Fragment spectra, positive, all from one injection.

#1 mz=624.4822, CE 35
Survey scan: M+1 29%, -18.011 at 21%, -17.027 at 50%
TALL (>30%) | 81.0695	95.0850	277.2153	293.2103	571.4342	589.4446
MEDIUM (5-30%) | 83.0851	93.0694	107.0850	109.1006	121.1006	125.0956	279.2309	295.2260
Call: Tentative composition C36H66NO7+. This ion alone may not settle the call. Elutes at 106 s.
Peaks:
  m/z 589.4446 C36H61O6+
  m/z 571.4342 C36H59O5+
  m/z 295.2260 C18H31O3+
  m/z 293.2103 C18H29O3+
  m/z 279.2309 C18H31O2+
  m/z 277.2153 C18H29O2+
  m/z 125.0956 C8H13O+
  m/z 121.1006 C9H13+
  m/z 109.1006 C8H13+
  m/z 107.0850 C8H11+
  m/z 95.0850 C7H11+
  m/z 93.0694 C7H9+
  m/z 83.0851 C6H11+
  m/z 81.0695 C6H9+

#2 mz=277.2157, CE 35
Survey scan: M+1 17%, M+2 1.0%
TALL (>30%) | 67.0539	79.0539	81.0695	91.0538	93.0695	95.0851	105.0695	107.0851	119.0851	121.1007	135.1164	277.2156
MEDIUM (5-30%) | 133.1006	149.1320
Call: Ion formula C18H29O2+; adduct and structure open. Elutes at 111 s.
Peaks:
  m/z 277.2156 C18H29O2+ (precursor)
  m/z 149.1320 C11H17+
  m/z 135.1164 C10H15+
  m/z 133.1006 C10H13+
  m/z 121.1007 C9H13+
  m/z 119.0851 C9H11+
  m/z 107.0851 C8H11+
  m/z 105.0695 C8H9+
  m/z 95.0851 C7H11+
  m/z 93.0695 C7H9+
  m/z 91.0538 C7H7+
  m/z 81.0695 C6H9+
  m/z 79.0539 C6H7+
  m/z 67.0539 C5H7+

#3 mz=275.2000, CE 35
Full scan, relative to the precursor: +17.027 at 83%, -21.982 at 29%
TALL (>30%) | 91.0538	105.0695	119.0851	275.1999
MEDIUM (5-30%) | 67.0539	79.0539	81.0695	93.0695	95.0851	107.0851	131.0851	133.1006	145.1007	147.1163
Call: Ion formula C18H27O2+; adduct and structure open. Class: Fatty Acyls. Elutes at 107 s.
Peaks:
  m/z 275.1999 C18H27O2+ (precursor)
  m/z 147.1163 C11H15+
  m/z 145.1007 C11H13+
  m/z 133.1006 C10H13+
  m/z 131.0851 C10H11+
  m/z 119.0851 C9H11+
  m/z 107.0851 C8H11+
  m/z 105.0695 C8H9+
  m/z 95.0851 C7H11+
  m/z 93.0695 C7H9+
  m/z 91.0538 C7H7+
  m/z 81.0695 C6H9+
  m/z 79.0539 C6H7+
  m/z 67.0539 C5H7+

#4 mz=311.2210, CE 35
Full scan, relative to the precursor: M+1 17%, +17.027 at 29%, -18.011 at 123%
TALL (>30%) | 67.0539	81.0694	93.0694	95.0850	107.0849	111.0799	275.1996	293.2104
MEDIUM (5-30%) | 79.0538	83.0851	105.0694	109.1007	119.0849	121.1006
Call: Ion formula C18H31O4+; adduct and structure open. Elutes at 114 s.
Peaks:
  m/z 293.2104 C18H29O3+
  m/z 275.1996 C18H27O2+
  m/z 121.1006 C9H13+
  m/z 119.0849 C9H11+
  m/z 111.0799 C7H11O+
  m/z 109.1007 C8H13+
  m/z 107.0849 C8H11+
  m/z 105.0694 C8H9+
  m/z 95.0850 C7H11+
  m/z 93.0694 C7H9+
  m/z 83.0851 C6H11+
  m/z 81.0694 C6H9+
  m/z 79.0538 C6H7+
  m/z 67.0539 C5H7+

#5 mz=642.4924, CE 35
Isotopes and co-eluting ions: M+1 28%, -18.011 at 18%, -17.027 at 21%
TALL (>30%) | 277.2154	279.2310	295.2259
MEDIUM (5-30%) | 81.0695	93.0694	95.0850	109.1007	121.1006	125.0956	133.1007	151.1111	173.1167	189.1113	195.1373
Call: Tentative composition C36H68NO8+. Elutes at 112 s.
Peaks:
  m/z 295.2259 C18H31O3+
  m/z 279.2310 C18H31O2+
  m/z 277.2154 C18H29O2+
  m/z 195.1373 C12H19O2+
  m/z 189.1113 C9H17O4+
  m/z 173.1167 C9H17O3+
  m/z 151.1111 C10H15O+
  m/z 133.1007 C10H13+
  m/z 125.0956 C8H13O+
  m/z 121.1006 C9H13+
  m/z 109.1007 C8H13+
  m/z 95.0850 C7H11+
  m/z 93.0694 C7H9+
  m/z 81.0695 C6H9+

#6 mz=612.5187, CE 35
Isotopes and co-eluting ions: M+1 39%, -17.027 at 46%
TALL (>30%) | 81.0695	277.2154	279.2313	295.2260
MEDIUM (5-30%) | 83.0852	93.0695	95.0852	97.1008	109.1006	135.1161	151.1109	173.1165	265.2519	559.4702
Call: Likely formula C36H66O6 ([M+NH4]+, ion C36H70NO6+). Elutes at 104 s.
Peaks:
  m/z 559.4702 C36H63O4+
  m/z 295.2260 C18H31O3+
  m/z 279.2313 C18H31O2+
  m/z 277.2154 C18H29O2+
  m/z 265.2519 C18H33O+
  m/z 173.1165 C9H17O3+
  m/z 151.1109 C10H15O+
  m/z 135.1161 C10H15+
  m/z 109.1006 C8H13+
  m/z 97.1008 C7H13+
  m/z 95.0852 C7H11+
  m/z 93.0695 C7H9+
  m/z 83.0852 C6H11+
  m/z 81.0695 C6H9+

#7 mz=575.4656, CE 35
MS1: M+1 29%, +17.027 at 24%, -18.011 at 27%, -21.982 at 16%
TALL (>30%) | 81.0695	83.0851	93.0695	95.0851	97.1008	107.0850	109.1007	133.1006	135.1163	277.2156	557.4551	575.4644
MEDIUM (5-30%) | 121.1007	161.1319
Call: Tentative composition C36H63O5+. Elutes at 105 s.
Peaks:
  m/z 575.4644 C36H63O5+ (precursor)
  m/z 557.4551 C36H61O4+
  m/z 277.2156 C18H29O2+
  m/z 161.1319 C12H17+
  m/z 135.1163 C10H15+
  m/z 133.1006 C10H13+
  m/z 121.1007 C9H13+
  m/z 109.1007 C8H13+
  m/z 107.0850 C8H11+
  m/z 97.1008 C7H13+
  m/z 95.0851 C7H11+
  m/z 93.0695 C7H9+
  m/z 83.0851 C6H11+
  m/z 81.0695 C6H9+

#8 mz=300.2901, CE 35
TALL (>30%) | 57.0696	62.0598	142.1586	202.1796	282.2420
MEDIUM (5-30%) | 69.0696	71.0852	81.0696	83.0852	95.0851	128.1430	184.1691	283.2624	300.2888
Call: Likely formula C18H37NO2 ([M+H]+, ion C18H38NO2+). Elutes at 107 s.
Chance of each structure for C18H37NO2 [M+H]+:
  Palmitoylethanolamide, CCCCCCCCCCCCCCCC(=O)NCCO, p=0.14
  something else, p=0.86
Peaks:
  m/z 300.2888 C18H38NO2+ (precursor)
  m/z 283.2624 C18H35O2+
  m/z 202.1796 C11H24NO2+
  m/z 184.1691 C11H22NO+
  m/z 142.1586 C9H20N+
  m/z 128.1430 C8H18N+
  m/z 95.0851 C7H11+
  m/z 83.0852 C6H11+
  m/z 81.0696 C6H9+
  m/z 71.0852 C5H11+
  m/z 69.0696 C5H9+
  m/z 62.0598 C2H8NO+
  m/z 57.0696 C4H9+

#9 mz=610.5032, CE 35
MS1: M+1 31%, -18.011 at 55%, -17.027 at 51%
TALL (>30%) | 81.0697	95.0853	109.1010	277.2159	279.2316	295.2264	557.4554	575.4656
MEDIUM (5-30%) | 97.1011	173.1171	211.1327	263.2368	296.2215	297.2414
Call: Ion formula C36H68NO6+; adduct and structure open. Elutes at 104 s.
Peaks:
  m/z 575.4656 C36H63O5+
  m/z 557.4554 C36H61O4+
  m/z 297.2414 C18H33O3+
  m/z 296.2215 C17H30NO3+
  m/z 295.2264 C18H31O3+
  m/z 279.2316 C18H31O2+
  m/z 277.2159 C18H29O2+
  m/z 263.2368 C18H31O+
  m/z 211.1327 C12H19O3+
  m/z 173.1171 C9H17O3+
  m/z 109.1010 C8H13+
  m/z 97.1011 C7H13+
  m/z 95.0853 C7H11+
  m/z 81.0697 C6H9+

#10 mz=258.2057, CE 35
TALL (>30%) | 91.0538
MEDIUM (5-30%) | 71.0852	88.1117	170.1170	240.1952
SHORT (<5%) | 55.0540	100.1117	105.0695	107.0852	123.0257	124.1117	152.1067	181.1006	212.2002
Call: Likely formula C14H27NO3 ([M+H]+, ion C14H28NO3+). Class: Fatty Acyls. Elutes at 111 s.
Chance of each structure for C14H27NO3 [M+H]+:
  9-oxo-9-(pentylamino)nonanoic acid, CCCCCNC(=O)CCCCCCCC(=O)O, p=0.41
  CCC(C)CNC(=O)CCCCCCCC(=O)O (in silico), p=0.08
  something else, p=0.51
Peaks:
  m/z 240.1952 C14H26NO2+
  m/z 170.1170 C9H16NO2+
  m/z 100.1117 C6H14N+
  m/z 91.0538 C7H7+
  m/z 88.1117 C5H14N+
  m/z 71.0852 C5H11+

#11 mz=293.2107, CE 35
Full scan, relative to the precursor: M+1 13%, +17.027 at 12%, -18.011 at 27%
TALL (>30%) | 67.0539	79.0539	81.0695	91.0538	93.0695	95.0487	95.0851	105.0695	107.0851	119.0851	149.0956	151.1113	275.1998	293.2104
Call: Ion formula C18H29O3+; adduct and structure open. Class: Fatty Acyls. Elutes at 113 s.
Peaks:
  m/z 293.2104 C18H29O3+ (precursor)
  m/z 275.1998 C18H27O2+
  m/z 151.1113 C10H15O+
  m/z 149.0956 C10H13O+
  m/z 119.0851 C9H11+
  m/z 107.0851 C8H11+
  m/z 105.0695 C8H9+
  m/z 95.0851 C7H11+
  m/z 95.0487 C6H7O+
  m/z 93.0695 C7H9+
  m/z 91.0538 C7H7+
  m/z 81.0695 C6H9+
  m/z 79.0539 C6H7+
  m/z 67.0539 C5H7+

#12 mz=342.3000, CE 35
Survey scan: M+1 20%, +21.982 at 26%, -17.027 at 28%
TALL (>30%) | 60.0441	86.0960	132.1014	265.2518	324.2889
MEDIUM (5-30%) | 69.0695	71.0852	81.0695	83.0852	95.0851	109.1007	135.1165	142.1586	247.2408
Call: Likely formula C20H39NO3 ([M+H]+, ion C20H40NO3+). Elutes at 106 s.
Peaks:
  m/z 324.2889 C20H38NO2+
  m/z 265.2518 C18H33O+
  m/z 247.2408 C18H31+
  m/z 142.1586 C9H20N+
  m/z 135.1165 C10H15+
  m/z 132.1014 C6H14NO2+
  m/z 109.1007 C8H13+
  m/z 95.0851 C7H11+
  m/z 86.0960 C5H12N+
  m/z 83.0852 C6H11+
  m/z 81.0695 C6H9+
  m/z 71.0852 C5H11+
  m/z 69.0695 C5H9+
  m/z 60.0441 C2H6NO+

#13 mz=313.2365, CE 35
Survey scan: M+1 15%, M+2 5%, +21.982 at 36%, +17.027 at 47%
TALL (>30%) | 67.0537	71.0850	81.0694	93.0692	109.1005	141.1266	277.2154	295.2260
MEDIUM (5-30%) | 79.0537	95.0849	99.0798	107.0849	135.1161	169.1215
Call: Ion formula C18H33O4+; adduct and structure open. Elutes at 113 s.
Peaks:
  m/z 295.2260 C18H31O3+
  m/z 277.2154 C18H29O2+
  m/z 169.1215 C10H17O2+
  m/z 141.1266 C9H17O+
  m/z 135.1161 C10H15+
  m/z 109.1005 C8H13+
  m/z 107.0849 C8H11+
  m/z 99.0798 C6H11O+
  m/z 95.0849 C7H11+
  m/z 93.0692 C7H9+
  m/z 81.0694 C6H9+
  m/z 79.0537 C6H7+
  m/z 71.0850 C5H11+
  m/z 67.0537 C5H7+

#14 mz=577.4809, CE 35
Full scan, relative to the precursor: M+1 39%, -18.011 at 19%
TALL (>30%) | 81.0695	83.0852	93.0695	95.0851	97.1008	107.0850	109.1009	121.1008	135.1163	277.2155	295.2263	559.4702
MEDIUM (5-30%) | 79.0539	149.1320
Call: Tentative composition C36H65O5+. Elutes at 105 s.
Peaks:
  m/z 559.4702 C36H63O4+
  m/z 295.2263 C18H31O3+
  m/z 277.2155 C18H29O2+
  m/z 149.1320 C11H17+
  m/z 135.1163 C10H15+
  m/z 121.1008 C9H13+
  m/z 109.1009 C8H13+
  m/z 107.0850 C8H11+
  m/z 97.1008 C7H13+
  m/z 95.0851 C7H11+
  m/z 93.0695 C7H9+
  m/z 83.0852 C6H11+
  m/z 81.0695 C6H9+
  m/z 79.0539 C6H7+

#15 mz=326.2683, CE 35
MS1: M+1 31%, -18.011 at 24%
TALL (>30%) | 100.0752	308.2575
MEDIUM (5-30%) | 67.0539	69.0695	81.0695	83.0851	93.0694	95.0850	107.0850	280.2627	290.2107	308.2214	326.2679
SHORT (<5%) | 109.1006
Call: Ion formula C19H36NO3+; adduct and structure open. Elutes at 112 s.
Peaks:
  m/z 326.2679 C19H36NO3+ (precursor)
  m/z 308.2575 C19H34NO2+
  m/z 280.2627 C18H34NO+
  m/z 109.1006 C8H13+
  m/z 107.0850 C8H11+
  m/z 100.0752 C5H10NO+
  m/z 95.0850 C7H11+
  m/z 93.0694 C7H9+
  m/z 83.0851 C6H11+
  m/z 81.0695 C6H9+
  m/z 69.0695 C5H9+
  m/z 67.0539 C5H7+

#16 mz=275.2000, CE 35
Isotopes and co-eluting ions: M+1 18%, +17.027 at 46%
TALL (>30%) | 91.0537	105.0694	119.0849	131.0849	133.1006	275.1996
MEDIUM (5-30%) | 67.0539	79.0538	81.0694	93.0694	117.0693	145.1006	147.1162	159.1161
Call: Ion formula C18H27O2+; adduct and structure open. Class: Fatty Acyls. Elutes at 110 s.
Peaks:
  m/z 275.1996 C18H27O2+ (precursor)
  m/z 159.1161 C12H15+
  m/z 147.1162 C11H15+
  m/z 145.1006 C11H13+
  m/z 133.1006 C10H13+
  m/z 131.0849 C10H11+
  m/z 119.0849 C9H11+
  m/z 117.0693 C9H9+
  m/z 105.0694 C8H9+
  m/z 93.0694 C7H9+
  m/z 91.0537 C7H7+
  m/z 81.0694 C6H9+
  m/z 79.0538 C6H7+
  m/z 67.0539 C5H7+

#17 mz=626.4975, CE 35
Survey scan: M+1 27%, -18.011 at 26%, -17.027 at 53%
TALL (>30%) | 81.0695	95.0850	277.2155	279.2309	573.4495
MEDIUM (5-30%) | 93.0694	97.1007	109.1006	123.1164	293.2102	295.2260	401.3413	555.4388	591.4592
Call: Tentative composition C36H68NO7+. Elutes at 108 s.
Peaks:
  m/z 591.4592 C36H63O6+
  m/z 573.4495 C36H61O5+
  m/z 555.4388 C36H59O4+
  m/z 295.2260 C18H31O3+
  m/z 293.2102 C18H29O3+
  m/z 279.2309 C18H31O2+
  m/z 277.2155 C18H29O2+
  m/z 123.1164 C9H15+
  m/z 109.1006 C8H13+
  m/z 97.1007 C7H13+
  m/z 95.0850 C7H11+
  m/z 93.0694 C7H9+
  m/z 81.0695 C6H9+

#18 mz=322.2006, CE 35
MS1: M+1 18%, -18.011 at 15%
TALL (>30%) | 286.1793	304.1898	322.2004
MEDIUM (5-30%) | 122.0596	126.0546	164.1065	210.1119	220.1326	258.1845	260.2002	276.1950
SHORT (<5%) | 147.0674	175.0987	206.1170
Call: Likely formula C18H27NO4 ([M+H]+, ion C18H28NO4+). Elutes at 109 s.
Peaks:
  m/z 322.2004 C18H28NO4+ (precursor)
  m/z 304.1898 C18H26NO3+
  m/z 286.1793 C18H24NO2+
  m/z 276.1950 C17H26NO2+
  m/z 260.2002 C17H26NO+
  m/z 258.1845 C17H24NO+
  m/z 220.1326 C13H18NO2+
  m/z 210.1119 C11H16NO3+
  m/z 206.1170 C12H16NO2+
  m/z 164.1065 C10H14NO+
  m/z 126.0546 C6H8NO2+
  m/z 122.0596 C7H8NO+

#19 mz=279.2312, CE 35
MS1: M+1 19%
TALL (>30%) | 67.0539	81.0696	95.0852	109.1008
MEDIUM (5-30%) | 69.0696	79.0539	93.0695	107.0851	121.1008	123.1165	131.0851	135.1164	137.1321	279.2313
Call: Ion formula C18H31O2+; adduct and structure open. Class: Fatty Acyls. Elutes at 114 s.
Peaks:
  m/z 279.2313 C18H31O2+ (precursor)
  m/z 137.1321 C10H17+
  m/z 135.1164 C10H15+
  m/z 131.0851 C10H11+
  m/z 123.1165 C9H15+
  m/z 121.1008 C9H13+
  m/z 109.1008 C8H13+
  m/z 107.0851 C8H11+
  m/z 95.0852 C7H11+
  m/z 93.0695 C7H9+
  m/z 81.0696 C6H9+
  m/z 79.0539 C6H7+
  m/z 69.0696 C5H9+
  m/z 67.0539 C5H7+

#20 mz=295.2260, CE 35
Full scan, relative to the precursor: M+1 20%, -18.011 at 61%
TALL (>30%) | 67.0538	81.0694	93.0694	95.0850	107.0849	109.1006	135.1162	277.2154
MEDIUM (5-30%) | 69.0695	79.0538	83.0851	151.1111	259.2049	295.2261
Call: Ion formula C18H31O3+; adduct and structure open. Elutes at 113 s.
Peaks:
  m/z 295.2261 C18H31O3+ (precursor)
  m/z 277.2154 C18H29O2+
  m/z 259.2049 C18H27O+
  m/z 151.1111 C10H15O+
  m/z 135.1162 C10H15+
  m/z 109.1006 C8H13+
  m/z 107.0849 C8H11+
  m/z 95.0850 C7H11+
  m/z 93.0694 C7H9+
  m/z 83.0851 C6H11+
  m/z 81.0694 C6H9+
  m/z 79.0538 C6H7+
  m/z 69.0695 C5H9+
  m/z 67.0538 C5H7+

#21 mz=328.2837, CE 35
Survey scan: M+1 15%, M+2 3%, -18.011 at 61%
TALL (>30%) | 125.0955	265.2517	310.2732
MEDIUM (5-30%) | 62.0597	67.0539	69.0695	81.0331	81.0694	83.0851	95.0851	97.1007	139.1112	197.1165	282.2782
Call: Ion formula C19H38NO3+; adduct and structure open. Elutes at 106 s.
Peaks:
  m/z 310.2732 C19H36NO2+
  m/z 282.2782 C18H36NO+
  m/z 265.2517 C18H33O+
  m/z 139.1112 C9H15O+
  m/z 125.0955 C8H13O+
  m/z 97.1007 C7H13+
  m/z 95.0851 C7H11+
  m/z 83.0851 C6H11+
  m/z 81.0694 C6H9+
  m/z 81.0331 C5H5O+
  m/z 69.0695 C5H9+
  m/z 67.0539 C5H7+
  m/z 62.0597 C2H8NO+

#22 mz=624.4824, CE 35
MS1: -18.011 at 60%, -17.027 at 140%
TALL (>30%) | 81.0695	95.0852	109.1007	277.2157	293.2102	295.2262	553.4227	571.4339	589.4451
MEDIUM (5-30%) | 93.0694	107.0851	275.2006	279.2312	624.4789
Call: Likely formula C36H62O7 ([M+NH4]+, ion C36H66NO7+). Elutes at 110 s.
Peaks:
  m/z 624.4789 C36H66NO7+ (precursor)
  m/z 589.4451 C36H61O6+
  m/z 571.4339 C36H59O5+
  m/z 553.4227 C36H57O4+
  m/z 295.2262 C18H31O3+
  m/z 293.2102 C18H29O3+
  m/z 279.2312 C18H31O2+
  m/z 277.2157 C18H29O2+
  m/z 109.1007 C8H13+
  m/z 107.0851 C8H11+
  m/z 95.0852 C7H11+
  m/z 93.0694 C7H9+
  m/z 81.0695 C6H9+

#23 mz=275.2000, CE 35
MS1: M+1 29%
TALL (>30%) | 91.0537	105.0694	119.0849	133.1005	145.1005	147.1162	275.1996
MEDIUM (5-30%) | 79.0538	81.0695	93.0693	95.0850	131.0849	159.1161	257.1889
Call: Ion formula C18H27O2+; adduct and structure open. Class: Fatty Acyls. Elutes at 114 s.
Peaks:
  m/z 275.1996 C18H27O2+ (precursor)
  m/z 257.1889 C18H25O+
  m/z 159.1161 C12H15+
  m/z 147.1162 C11H15+
  m/z 145.1005 C11H13+
  m/z 133.1005 C10H13+
  m/z 131.0849 C10H11+
  m/z 119.0849 C9H11+
  m/z 105.0694 C8H9+
  m/z 95.0850 C7H11+
  m/z 93.0693 C7H9+
  m/z 91.0537 C7H7+
  m/z 81.0695 C6H9+
  m/z 79.0538 C6H7+

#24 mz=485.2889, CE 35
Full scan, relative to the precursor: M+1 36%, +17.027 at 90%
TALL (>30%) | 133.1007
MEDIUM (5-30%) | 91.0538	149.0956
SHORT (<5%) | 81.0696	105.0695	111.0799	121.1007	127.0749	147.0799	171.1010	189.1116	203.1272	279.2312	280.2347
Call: Level 3: C29H40O6 | [M+H]+ | CCCc1ccc(C2OC(C(O)CO)C3OC(c4ccc(CCC)cc4)OC(CCC)C3O2)cc1 or isomer. Elutes at 106 s.
Peaks:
  m/z 149.0956 C10H13O+
  m/z 147.0799 C10H11O+
  m/z 133.1007 C10H13+
  m/z 111.0799 C7H11O+
  m/z 105.0695 C8H9+
  m/z 91.0538 C7H7+

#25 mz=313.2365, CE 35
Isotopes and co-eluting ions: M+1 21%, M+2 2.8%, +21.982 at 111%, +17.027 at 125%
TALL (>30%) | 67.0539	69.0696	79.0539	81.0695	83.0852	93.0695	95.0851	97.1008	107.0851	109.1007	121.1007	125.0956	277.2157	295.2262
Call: Ion formula C18H33O4+; adduct and structure open. Elutes at 110 s.
Peaks:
  m/z 295.2262 C18H31O3+
  m/z 277.2157 C18H29O2+
  m/z 125.0956 C8H13O+
  m/z 121.1007 C9H13+
  m/z 109.1007 C8H13+
  m/z 107.0851 C8H11+
  m/z 97.1008 C7H13+
  m/z 95.0851 C7H11+
  m/z 93.0695 C7H9+
  m/z 83.0852 C6H11+
  m/z 81.0695 C6H9+
  m/z 79.0539 C6H7+
  m/z 69.0696 C5H9+
  m/z 67.0539 C5H7+

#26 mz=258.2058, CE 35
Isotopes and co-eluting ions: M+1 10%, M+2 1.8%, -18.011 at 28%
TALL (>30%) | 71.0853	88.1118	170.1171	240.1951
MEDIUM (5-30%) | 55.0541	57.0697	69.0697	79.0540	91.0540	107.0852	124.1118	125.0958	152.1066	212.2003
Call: Level 3: related to the [M+H]+ ion of 3-hydroxynonanoyl amylamine, CCCCCCC(O)CC(=O)NCCCCC, with +O -H2 (+13.9793 Da). Formula C14H27NO3, [M+H]+. The scaffold is a hypothesis. Elutes at 114 s.
Peaks:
  m/z 240.1951 C14H26NO2+
  m/z 170.1171 C9H16NO2+
  m/z 88.1118 C5H14N+
  m/z 71.0853 C5H11+
  m/z 69.0697 C5H9+
  m/z 57.0697 C4H9+
  m/z 55.0541 C4H7+

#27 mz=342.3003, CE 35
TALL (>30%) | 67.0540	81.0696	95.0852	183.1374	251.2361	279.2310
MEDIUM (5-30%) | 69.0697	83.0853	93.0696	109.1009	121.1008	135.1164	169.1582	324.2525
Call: Ion formula C20H40NO3+; adduct and structure open. Elutes at 113 s.
Peaks:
  m/z 279.2310 C18H31O2+
  m/z 251.2361 C17H31O+
  m/z 183.1374 C11H19O2+
  m/z 169.1582 C11H21O+
  m/z 135.1164 C10H15+
  m/z 121.1008 C9H13+
  m/z 109.1009 C8H13+
  m/z 95.0852 C7H11+
  m/z 93.0696 C7H9+
  m/z 83.0853 C6H11+
  m/z 81.0696 C6H9+
  m/z 69.0697 C5H9+
  m/z 67.0540 C5H7+

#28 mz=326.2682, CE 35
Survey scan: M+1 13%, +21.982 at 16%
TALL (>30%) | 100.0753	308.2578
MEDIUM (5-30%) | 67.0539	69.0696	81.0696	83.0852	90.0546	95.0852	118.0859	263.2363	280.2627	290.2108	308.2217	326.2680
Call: Ion formula C19H36NO3+; adduct and structure open. Elutes at 108 s.
Peaks:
  m/z 326.2680 C19H36NO3+ (precursor)
  m/z 308.2578 C19H34NO2+
  m/z 280.2627 C18H34NO+
  m/z 263.2363 C18H31O+
  m/z 118.0859 C5H12NO2+
  m/z 100.0753 C5H10NO+
  m/z 95.0852 C7H11+
  m/z 90.0546 C3H8NO2+
  m/z 83.0852 C6H11+
  m/z 81.0696 C6H9+
  m/z 69.0696 C5H9+
  m/z 67.0539 C5H7+

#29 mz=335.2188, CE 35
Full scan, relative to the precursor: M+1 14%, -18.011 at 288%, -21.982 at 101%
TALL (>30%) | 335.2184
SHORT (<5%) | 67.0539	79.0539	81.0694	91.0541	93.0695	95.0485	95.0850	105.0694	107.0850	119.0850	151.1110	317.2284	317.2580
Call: Ion formula C18H32NaO4+; adduct and structure open. This ion alone may not settle the call. Elutes at 105 s.
Peaks:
  m/z 335.2184 C18H32NaO4+ (precursor)
  m/z 151.1110 C10H15O+
  m/z 119.0850 C9H11+
  m/z 107.0850 C8H11+
  m/z 105.0694 C8H9+
  m/z 95.0850 C7H11+
  m/z 95.0485 C6H7O+
  m/z 93.0695 C7H9+
  m/z 91.0541 C7H7+
  m/z 81.0694 C6H9+
  m/z 79.0539 C6H7+
  m/z 67.0539 C5H7+

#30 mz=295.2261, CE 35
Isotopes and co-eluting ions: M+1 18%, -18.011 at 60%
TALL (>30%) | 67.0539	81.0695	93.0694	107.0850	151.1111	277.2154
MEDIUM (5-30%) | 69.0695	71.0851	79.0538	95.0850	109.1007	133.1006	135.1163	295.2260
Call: Ion formula C18H31O3+; adduct and structure open. Class: Fatty Acyls. Elutes at 110 s.
Peaks:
  m/z 295.2260 C18H31O3+ (precursor)
  m/z 277.2154 C18H29O2+
  m/z 151.1111 C10H15O+
  m/z 135.1163 C10H15+
  m/z 133.1006 C10H13+
  m/z 109.1007 C8H13+
  m/z 107.0850 C8H11+
  m/z 95.0850 C7H11+
  m/z 93.0694 C7H9+
  m/z 81.0695 C6H9+
  m/z 79.0538 C6H7+
  m/z 71.0851 C5H11+
  m/z 69.0695 C5H9+
  m/z 67.0539 C5H7+

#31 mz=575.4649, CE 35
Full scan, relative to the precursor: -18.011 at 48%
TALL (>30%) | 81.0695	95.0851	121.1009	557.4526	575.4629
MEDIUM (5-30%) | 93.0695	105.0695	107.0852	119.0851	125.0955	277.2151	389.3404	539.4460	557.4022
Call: Tentative composition C36H63O5+. Elutes at 112 s.
Peaks:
  m/z 575.4629 C36H63O5+ (precursor)
  m/z 557.4526 C36H61O4+
  m/z 389.3404 C26H45O2+
  m/z 277.2151 C18H29O2+
  m/z 125.0955 C8H13O+
  m/z 121.1009 C9H13+
  m/z 119.0851 C9H11+
  m/z 107.0852 C8H11+
  m/z 105.0695 C8H9+
  m/z 95.0851 C7H11+
  m/z 93.0695 C7H9+
  m/z 81.0695 C6H9+

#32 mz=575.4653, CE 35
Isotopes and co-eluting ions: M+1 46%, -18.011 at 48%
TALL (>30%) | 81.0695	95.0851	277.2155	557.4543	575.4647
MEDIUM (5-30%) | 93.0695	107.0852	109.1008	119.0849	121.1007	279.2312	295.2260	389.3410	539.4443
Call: Tentative composition C36H63O5+. Elutes at 109 s.
Peaks:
  m/z 575.4647 C36H63O5+ (precursor)
  m/z 557.4543 C36H61O4+
  m/z 539.4443 C36H59O3+
  m/z 389.3410 C26H45O2+
  m/z 295.2260 C18H31O3+
  m/z 279.2312 C18H31O2+
  m/z 277.2155 C18H29O2+
  m/z 121.1007 C9H13+
  m/z 119.0849 C9H11+
  m/z 109.1008 C8H13+
  m/z 107.0852 C8H11+
  m/z 95.0851 C7H11+
  m/z 93.0695 C7H9+
  m/z 81.0695 C6H9+

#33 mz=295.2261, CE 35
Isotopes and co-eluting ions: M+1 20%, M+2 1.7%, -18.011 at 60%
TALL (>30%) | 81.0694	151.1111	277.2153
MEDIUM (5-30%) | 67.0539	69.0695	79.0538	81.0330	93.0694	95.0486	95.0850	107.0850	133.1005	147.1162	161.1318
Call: Ion formula C18H31O3+; adduct and structure open. Class: Fatty Acyls. Elutes at 107 s.
Peaks:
  m/z 277.2153 C18H29O2+
  m/z 161.1318 C12H17+
  m/z 151.1111 C10H15O+
  m/z 147.1162 C11H15+
  m/z 133.1005 C10H13+
  m/z 107.0850 C8H11+
  m/z 95.0850 C7H11+
  m/z 95.0486 C6H7O+
  m/z 93.0694 C7H9+
  m/z 81.0694 C6H9+
  m/z 81.0330 C5H5O+
  m/z 79.0538 C6H7+
  m/z 69.0695 C5H9+
  m/z 67.0539 C5H7+

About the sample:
Source: Homo sapiens
Acquired on: Obitrap ID-X Tribrid
Study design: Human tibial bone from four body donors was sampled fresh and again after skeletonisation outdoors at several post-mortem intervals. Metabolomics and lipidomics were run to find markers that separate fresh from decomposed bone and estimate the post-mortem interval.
Decomposition stage: Skeletonised
Time: 872 days post-mortem
Method: HILIC, positive ESI, metabolomics
Material: tibial bone
Clinical group: deceased body donor
Title: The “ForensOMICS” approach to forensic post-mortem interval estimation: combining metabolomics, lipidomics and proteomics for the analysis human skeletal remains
